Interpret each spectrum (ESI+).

{"spectrum": "S1", "precursor": 288.1067, "chargeState": "1+", "mz": [288.1069, 280.8085, 270.0973, 252.0844, 224.0930, 210.0754, 175.1189, 171.1491, 142.0869, 142.0710, 137.0453, 126.0549, 114.0660, 108.0443, 100.0755, 84.0807, 72.0810, 70.0653], "RelativeIntensity": [1000, 14, 75, 16, 19, 16, 24, 20, 13, 13, 15, 367, 56, 190, 58, 52, 22, 64], "label": ["precursor", "", "C12H16NO6+ loss of H2O", "", "", "C10H12NO4+ loss of C2H6O3", "", "", "", "", "", "C6H8NO2+", "", "C6H6NO+", "C5H10NO+", "C5H10N+", "C4H10N+", "C4H8N+"]}
ID: Level 4: C12H17NO7 | [M+H]+. Observed at 19 s.

{"spectrum": "S2", "precursor": 272.1124, "chargeState": "1+", "mz": [272.1116, 255.1049, 254.1017, 236.0906, 229.1273, 227.1374, 226.1184, 224.0902, 208.0956, 194.0802, 183.1124, 182.0801, 171.0759, 168.0650, 158.0800, 153.0654, 138.0543, 130.0858, 128.0698, 126.0542, 122.0593, 114.0663, 110.0711, 110.0598, 108.0443, 98.0592, 95.0602, 87.0439, 86.0598, 84.0808, 82.0652, 81.0333, 72.0809, 71.0688, 70.0654, 56.0498], "RelativeIntensity": [1000, 27, 149, 37, 18, 87, 27, 90, 85, 18, 16, 105, 71, 27, 19, 25, 26, 26, 18, 60, 84, 139, 29, 70, 28, 18, 17, 85, 16, 154, 20, 20, 29, 14, 56, 94], "label": ["precursor", "", "C12H16NO5+ loss of H2O", "", "", "", "", "", "", "", "", "", "", "C8H10NO3+", "", "", "C7H8NO2+", "C6H12NO2+", "C6H10NO2+", "C6H8NO2+", "C7H8NO+", "", "", "C6H8NO+", "C6H6NO+", "C5H8NO+", "", "C4H7O2+", "C4H8NO+", "C5H10N+", "C5H8N+", "C5H5O+", "C4H10N+", "", "C4H8N+", "C3H6N+"]}
ID: Composition C12H18NO6+; not identified further. This ion alone may not settle the call. Observed at 20 s.

{"spectrum": "S3", "precursor": 197.1325, "chargeState": "1+", "mz": [197.1327, 182.1090, 169.1014, 167.0850, 166.9237, 156.0931, 155.0857, 118.0512, 73.9003, 56.9339, 54.0154], "RelativeIntensity": [1000, 675, 376, 131, 61, 82, 97, 68, 60, 52, 47], "label": ["precursor", "C14H14+•", "C13H13+ loss of C2H4", "C13H11+ loss of C2H6", "", "C12H12+•", "C12H11+ loss of C3H6", "", "", "", ""]}
ID: Composition C15H17+; not identified further. May be an in-source fragment. Observed at 244 s.

{"spectrum": "S4", "precursor": 182.1287, "chargeState": "1+", "mz": [182.1291, 176.9817, 165.0547, 164.0713, 139.0741, 126.0663], "RelativeIntensity": [1000, 41, 49, 53, 217, 146], "label": ["precursor", "", "", "", "C6H9N3O+•", "C5H8N3O+ loss of C4H8"]}
ID: Likely formula C9H15N3O ([M+H]+, ion C9H16N3O+). Observed at 145 s.
Structure candidates for C9H15N3O [M+H]+, most likely first: CC(C)C1CNc2[nH]n(C)c(=O)c21, p=0.12 | other, p=0.88

{"spectrum": "S5", "precursor": 353.1771, "chargeState": "1+", "mz": [353.1776, 351.1615, 335.1672, 333.1504, 237.0570, 177.2140, 119.9274, 81.0033, 63.0295, 52.9448, 51.9132], "RelativeIntensity": [1000, 47, 552, 247, 49, 39, 37, 34, 33, 28, 32], "label": ["precursor", "", "C20H20FN4+ loss of H2O", "", "C13H6FN4+", "", "", "", "", "", ""]}
ID: Likely formula C20H21FN4O ([M+H]+, ion C20H22FN4O+). Observed at 387 s.

{"spectrum": "S6", "precursor": 177.0907, "chargeState": "1+", "mz": [177.0909, 153.9369, 149.0961, 121.1009, 121.0648, 119.0492, 95.0851, 62.9309], "RelativeIntensity": [1000, 160, 195, 66, 86, 60, 54, 44], "label": ["precursor", "", "C10H13O+ loss of CO", "C9H13+ loss of C2O2", "C8H9O+ loss of C3H4O", "C8H7O+ loss of C3H6O", "C7H11+ loss of C4H2O2", ""]}
ID: Composition C11H13O2+; not identified further. Observed at 492 s.
Structure candidates for C11H12O2 [M+H]+, most likely first: 3-(4-methoxyphenyl)-2-methylprop-2-enal, COc1ccc(C=C(C)C=O)cc1, p=0.14 | other, p=0.86

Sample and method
Source: Mus musculus
Mass spectrometer: Q Exactive
Study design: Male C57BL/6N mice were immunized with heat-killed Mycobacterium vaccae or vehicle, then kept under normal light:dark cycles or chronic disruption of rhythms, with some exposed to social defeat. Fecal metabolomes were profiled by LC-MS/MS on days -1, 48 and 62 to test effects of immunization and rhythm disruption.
Setting: chronic disruption of rhythms
Treatment: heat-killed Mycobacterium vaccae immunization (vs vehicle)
Latitude and longitude as deposited: 40.10 N, 107.25 W
Material: feces
Method: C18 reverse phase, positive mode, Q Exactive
Strain: C57BL/6N
Social defeat: SHC
Time: day -1
Title: ONR Primary - Stool
Accession: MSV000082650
